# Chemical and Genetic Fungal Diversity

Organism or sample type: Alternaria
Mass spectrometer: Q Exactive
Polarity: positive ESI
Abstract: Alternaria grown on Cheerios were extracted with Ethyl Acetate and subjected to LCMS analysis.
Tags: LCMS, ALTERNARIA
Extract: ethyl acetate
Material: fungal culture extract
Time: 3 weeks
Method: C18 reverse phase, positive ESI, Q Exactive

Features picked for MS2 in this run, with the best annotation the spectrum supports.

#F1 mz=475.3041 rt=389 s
mz: 69.0699 | height: 100 | assignment: C5H9+; mz: 81.0698 | height: 35 | assignment: C6H9+; mz: 83.0854 | height: 38 | assignment: C6H11+; mz: 107.0854 | height: 43 | assignment: C8H11+; mz: 145.1010 | height: 45 | assignment: C11H13+; mz: 147.1166 | height: 33 | assignment: C11H15+; mz: 189.0907 | height: 58 | assignment: C12H13O2+; mz: 333.1687 | height: 29 | assignment: C19H25O5+; mz: 457.2939 | height: 42 | assignment: C28H41O5+ (H2O lost); mz: 475.3050 | height: 73 | assignment: precursor
Assignment: Composition C28H43O6+; not identified further. Estimated probability 0.99.

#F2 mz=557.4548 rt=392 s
mz: 67.0543 | height: 12 | assignment: C5H7+; mz: 69.0699 | height: 10 | assignment: C5H9+; mz: 81.0698 | height: 18 | assignment: C6H9+; mz: 95.0854 | height: 18 | assignment: C7H11+; mz: 105.0698 | height: 9 | assignment: C8H9+; mz: 109.1011 | height: 10 | assignment: C8H13+; mz: 119.0854 | height: 14 | assignment: C9H11+; mz: 161.1322 | height: 10 | assignment: C12H17+; mz: 521.4344 | height: 10 | assignment: C36H57O2+ (2 H2O lost); mz: 557.4550 | height: 100 | assignment: precursor
Assignment: Composition C36H61O4+; not identified further. Estimated probability 1.00.

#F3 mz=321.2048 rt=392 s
mz: 81.0334 | height: 14 | assignment: C5H5O+; mz: 81.0698 | height: 18 | assignment: C6H9+; mz: 83.0854 | height: 14 | assignment: C6H11+; mz: 95.0490 | height: 24 | assignment: C6H7O+; mz: 109.0646 | height: 18 | assignment: C7H9O+; mz: 137.0595 | height: 59 | assignment: C8H9O2+; mz: 165.0544 | height: 22 | assignment: C9H9O3+; mz: 165.1271 | height: 34 | assignment: C11H17O+; mz: 285.1844 | height: 36 | assignment: C19H25O2+ (2 H2O lost); mz: 321.2056 | height: 100 | assignment: precursor
Assignment: Composition C19H29O4+; not identified further. Estimated probability 1.00.

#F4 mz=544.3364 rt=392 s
mz: 69.0699 | height: 7 | assignment: C5H9+; mz: 81.0697 | height: 5 | assignment: C6H9+; mz: 83.0854 | height: 7 | assignment: C6H11+; mz: 86.0963 | height: 33 | assignment: C5H12N+; mz: 95.0854 | height: 6 | assignment: C7H11+; mz: 146.9815 | height: 100 | assignment: C2H5NaO4P+; mz: 339.2885 | height: 33 | assignment: C21H39O3+; mz: 485.2628 | height: 46 | assignment: C23H43NaO7P+ (C3H9N lost); mz: 486.2661 | height: 5; mz: 544.3370 | height: 31 | assignment: precursor
Assignment: Lipid LPC 18:1 (C26H52NO7P, [M+Na]+); chains and positions are not fixed. Estimated probability 0.91.

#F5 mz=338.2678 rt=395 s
mz: 67.0543 | height: 21 | assignment: C5H7+; mz: 69.0699 | height: 25 | assignment: C5H9+; mz: 81.0698 | height: 32 | assignment: C6H9+; mz: 83.0854 | height: 26 | assignment: C6H11+; mz: 95.0854 | height: 32 | assignment: C7H11+; mz: 109.0646 | height: 22 | assignment: C7H9O+; mz: 137.0596 | height: 45 | assignment: C8H9O2+; mz: 165.1271 | height: 26 | assignment: C11H17O+; mz: 240.9663 | height: 19; mz: 293.2106 | height: 100 | assignment: C18H29O3+ (C2H7N lost)
Assignment: Composition C20H36NO3+; not identified further. Estimated probability 0.99.

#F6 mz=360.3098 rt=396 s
mz: 60.0446 | height: 84 | assignment: C2H6NO+; mz: 102.0548 | height: 22 | assignment: C4H8NO2+; mz: 264.2682 | height: 59 | assignment: C18H34N+ (C2H8O4 lost); mz: 265.2504 | height: 21; mz: 282.2787 | height: 90 | assignment: C18H36NO+ (C2H6O3 lost); mz: 283.2825 | height: 11; mz: 300.2890 | height: 14 | assignment: C18H38NO2+ (C2H4O2 lost); mz: 324.2891 | height: 27 | assignment: C20H38NO2+ (2 H2O lost); mz: 342.2996 | height: 100 | assignment: C20H40NO3+ (H2O lost); mz: 343.3029 | height: 14
Assignment: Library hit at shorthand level: Cer 20:0;O3 | C20H41NO4 | [M+H]+. Sum composition; the individual chains are not resolved.

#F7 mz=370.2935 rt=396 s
mz: 81.0698 | height: 21 | assignment: C6H9+; mz: 83.0854 | height: 13 | assignment: C6H11+; mz: 95.0490 | height: 16 | assignment: C6H7O+; mz: 95.0854 | height: 13 | assignment: C7H11+; mz: 109.0647 | height: 41 | assignment: C7H9O+; mz: 137.0596 | height: 95 | assignment: C8H9O2+; mz: 165.1272 | height: 59 | assignment: C11H17O+; mz: 275.2002 | height: 26 | assignment: C18H27O2+ (C3H13NO2 lost); mz: 293.2107 | height: 92 | assignment: C18H29O3+ (C3H11NO lost); mz: 307.2263 | height: 100 | assignment: C19H31O3+ (C2H9NO lost)
Assignment: Ion C21H40NO4+, likely [M+NH4]+ of C21H36O4; structure open. Estimated probability 0.97.

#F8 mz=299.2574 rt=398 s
mz: 55.0545 | height: 32 | assignment: C4H7+; mz: 69.0699 | height: 88 | assignment: C5H9+; mz: 81.0698 | height: 64 | assignment: C6H9+; mz: 83.0854 | height: 90 | assignment: C6H11+; mz: 95.0854 | height: 63 | assignment: C7H11+; mz: 97.1010 | height: 100 | assignment: C7H13+; mz: 109.1010 | height: 47 | assignment: C8H13+; mz: 111.1166 | height: 43 | assignment: C8H15+; mz: 245.2260 | height: 35 | assignment: C18H29+ (3 H2O lost); mz: 263.2365 | height: 45 | assignment: C18H31O+ (2 H2O lost)
Assignment: Composition C18H35O3+; not identified further. Estimated probability 1.00.

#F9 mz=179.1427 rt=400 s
mz: 67.0542 | height: 43 | assignment: C5H7+; mz: 79.0541 | height: 34 | assignment: C6H7+; mz: 81.0697 | height: 55 | assignment: C6H9+ (C6H10O lost); mz: 91.0540 | height: 28 | assignment: C7H7+ (C5H12O lost); mz: 93.0697 | height: 27 | assignment: C7H9+ (C5H10O lost); mz: 95.0853 | height: 51 | assignment: C7H11+ (C5H8O lost); mz: 97.0646 | height: 26 | assignment: C6H9O+ (C6H10 lost); mz: 119.0853 | height: 27 | assignment: C9H11+ (C3H8O lost); mz: 161.1320 | height: 25 | assignment: C12H17+ (H2O lost); mz: 179.1425 | height: 100 | assignment: precursor
Assignment: Composition C12H19O+; not identified further. Estimated probability 1.00.

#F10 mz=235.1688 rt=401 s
mz: 57.0701 | height: 10 | assignment: C4H9+; mz: 79.0541 | height: 5 | assignment: C6H7+; mz: 93.0697 | height: 16 | assignment: C7H9+; mz: 95.0854 | height: 3 | assignment: C7H11+; mz: 107.0854 | height: 11 | assignment: C8H11+; mz: 119.0854 | height: 4 | assignment: C9H11+; mz: 121.1010 | height: 8; mz: 179.1063 | height: 17 | assignment: C11H15O2+ (C4H8 lost); mz: 217.0854 | height: 5; mz: 235.1688 | height: 100 | assignment: precursor
Assignment: Composition C15H23O2+; not identified further. Estimated probability 1.00.

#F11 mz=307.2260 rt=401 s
mz: 79.0541 | height: 10 | assignment: C6H7+; mz: 81.0334 | height: 19 | assignment: C5H5O+; mz: 81.0698 | height: 16 | assignment: C6H9+; mz: 83.0854 | height: 15 | assignment: C6H11+; mz: 95.0490 | height: 20 | assignment: C6H7O+; mz: 109.0646 | height: 56 | assignment: C7H9O+; mz: 137.0595 | height: 100 | assignment: C8H9O2+; mz: 165.1271 | height: 58 | assignment: C11H17O+; mz: 275.2000 | height: 19 | assignment: C18H27O2+ (CH4O lost); mz: 307.2261 | height: 48 | assignment: precursor
Assignment: Composition C19H31O3+; not identified further. Estimated probability 1.00.

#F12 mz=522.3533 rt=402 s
mz: 86.0962 | height: 11 | assignment: C5H12N+; mz: 104.1068 | height: 39 | assignment: C5H14NO+; mz: 124.9996 | height: 4; mz: 184.0730 | height: 100 | assignment: C5H15NO4P+; mz: 504.3448 | height: 4; mz: 522.3535 | height: 12 | assignment: precursor
Assignment: Lipid: LPC 18:1 (C26H52NO7P, [M+H]+). The chain is known only by its carbons and double bonds.

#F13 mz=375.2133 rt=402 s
mz: 69.0698 | height: 8 | assignment: C5H9+; mz: 81.0697 | height: 3; mz: 83.0853 | height: 4; mz: 109.0646 | height: 7 | assignment: C7H9O+; mz: 137.0595 | height: 14 | assignment: C8H9O2+; mz: 165.1271 | height: 7 | assignment: C11H17O+; mz: 293.2104 | height: 8 | assignment: C18H29O3+ (C2H3NaO2 lost); mz: 315.1922 | height: 100 | assignment: C18H28NaO3+ (C2H4O2 lost); mz: 316.1954 | height: 13; mz: 375.2131 | height: 98 | assignment: precursor
Assignment: Ion C20H32NaO5+, likely [M+Na]+ of C20H32O5; structure open. Estimated probability 0.96.
Structure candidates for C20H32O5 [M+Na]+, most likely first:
  CC(=O)OC1C(O)C2C(C)(C)CCCC2(C)C2C(=O)CC(C)OC12C, p=10%
  4-O-acetyl hygrophorone C12, CCCCCCCCCCCCC(=O)C1(O)C(=O)C=CC1OC(C)=O, p=5%
  something else, p=85%

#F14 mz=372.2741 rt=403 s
mz: 67.0542 | height: 66 | assignment: C5H7+; mz: 81.0698 | height: 70 | assignment: C6H9+; mz: 95.0854 | height: 47 | assignment: C7H11+; mz: 97.1010 | height: 65 | assignment: C7H13+; mz: 109.1010 | height: 58 | assignment: C8H13+; mz: 125.0959 | height: 71 | assignment: C8H13O+; mz: 173.1173 | height: 72 | assignment: C9H17O3+; mz: 189.1120 | height: 76 | assignment: C9H17O4+; mz: 196.0966 | height: 70 | assignment: C10H14NO3+; mz: 277.2157 | height: 100 | assignment: C18H29O2+ (C2H9NO3 lost)
Assignment: Composition C20H38NO5+; not identified further. Estimated probability 1.00.

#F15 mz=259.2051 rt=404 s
mz: 105.0697 | height: 28 | assignment: C8H9+; mz: 143.0853 | height: 22 | assignment: C11H11+; mz: 147.1165 | height: 27 | assignment: C11H15+; mz: 161.1321 | height: 40 | assignment: C12H17+ (C6H10O lost); mz: 173.1321 | height: 26 | assignment: C13H17+ (C5H10O lost); mz: 185.1321 | height: 19 | assignment: C14H17+ (C4H10O lost); mz: 189.1270 | height: 21 | assignment: C13H17O+ (C5H10 lost); mz: 199.1478 | height: 17 | assignment: C15H19+ (C3H8O lost); mz: 241.1945 | height: 43 | assignment: C18H25+ (H2O lost); mz: 259.2050 | height: 100 | assignment: precursor
Assignment: Composition C18H27O+; not identified further. Class: Fatty Acyls. Estimated probability 1.00.

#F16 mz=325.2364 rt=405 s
mz: 62.0602 | height: 82; mz: 81.0698 | height: 27 | assignment: C6H9+; mz: 83.0854 | height: 17 | assignment: C6H11+; mz: 95.0489 | height: 20 | assignment: C6H7O+; mz: 95.0854 | height: 18 | assignment: C7H11+; mz: 109.0646 | height: 50 | assignment: C7H9O+; mz: 137.0595 | height: 100 | assignment: C8H9O2+; mz: 165.1271 | height: 60 | assignment: C11H17O+; mz: 275.1998 | height: 21 | assignment: C18H27O2+ (CH6O2 lost); mz: 307.2265 | height: 86 | assignment: C19H31O3+ (H2O lost)
Assignment: Ion C19H33O4+, likely [M+H]+ of C19H32O4; structure open. Estimated probability 0.93.

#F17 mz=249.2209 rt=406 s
mz: 67.0542 | height: 19 | assignment: C5H7+; mz: 69.0698 | height: 20 | assignment: C5H9+; mz: 81.0334 | height: 23 | assignment: C5H5O+; mz: 81.0697 | height: 23 | assignment: C6H9+; mz: 93.0697 | height: 11 | assignment: C7H9+; mz: 95.0490 | height: 22 | assignment: C6H7O+; mz: 95.0853 | height: 13 | assignment: C7H11+; mz: 109.1010 | height: 12 | assignment: C8H13+; mz: 151.1115 | height: 38 | assignment: C10H15O+ (C7H14 lost); mz: 249.2208 | height: 100 | assignment: precursor
Assignment: Composition C17H29O+; not identified further. Estimated probability 0.98.

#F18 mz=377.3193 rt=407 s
mz: 57.0701 | height: 19 | assignment: C4H9+; mz: 69.0698 | height: 95 | assignment: C5H9+; mz: 81.0698 | height: 15 | assignment: C6H9+; mz: 83.0854 | height: 28 | assignment: C6H11+; mz: 125.1322 | height: 13 | assignment: C9H17+; mz: 157.1009 | height: 27 | assignment: C12H13+; mz: 159.1165 | height: 18 | assignment: C12H15+; mz: 251.1789 | height: 18 | assignment: C19H23+; mz: 253.1943 | height: 14 | assignment: C19H25+; mz: 377.3192 | height: 100 | assignment: precursor
Assignment: Composition C28H41+; not identified further. Class: Steroids and steroid derivatives. Estimated probability 1.00.

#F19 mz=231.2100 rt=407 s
mz: 81.0698 | height: 11 | assignment: C6H9+; mz: 93.0697 | height: 13 | assignment: C7H9+; mz: 95.0854 | height: 11 | assignment: C7H11+; mz: 119.0853 | height: 11 | assignment: C9H11+; mz: 133.1010 | height: 18 | assignment: C10H13+ (C7H14 lost); mz: 135.1166 | height: 11 | assignment: C10H15+ (C7H12 lost); mz: 147.1165 | height: 19 | assignment: C11H15+ (C6H12 lost); mz: 149.1322 | height: 12 | assignment: C11H17+ (C6H10 lost); mz: 161.1322 | height: 18 | assignment: C12H17+ (C5H10 lost); mz: 231.2103 | height: 100 | assignment: precursor
Assignment: Composition C17H27+; not identified further. Estimated probability 1.00.

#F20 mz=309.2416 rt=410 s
mz: 55.0181 | height: 20 | assignment: C3H3O+; mz: 69.0698 | height: 23 | assignment: C5H9+; mz: 81.0698 | height: 20 | assignment: C6H9+; mz: 83.0854 | height: 53 | assignment: C6H11+; mz: 109.0646 | height: 65 | assignment: C7H9O+; mz: 137.0595 | height: 87 | assignment: C8H9O2+; mz: 165.0908 | height: 20 | assignment: C10H13O2+; mz: 167.1427 | height: 100 | assignment: C11H19O+; mz: 277.2157 | height: 65 | assignment: C18H29O2+ (CH4O lost); mz: 309.2417 | height: 45 | assignment: precursor
Assignment: Composition C19H33O3+; not identified further. Estimated probability 0.94.
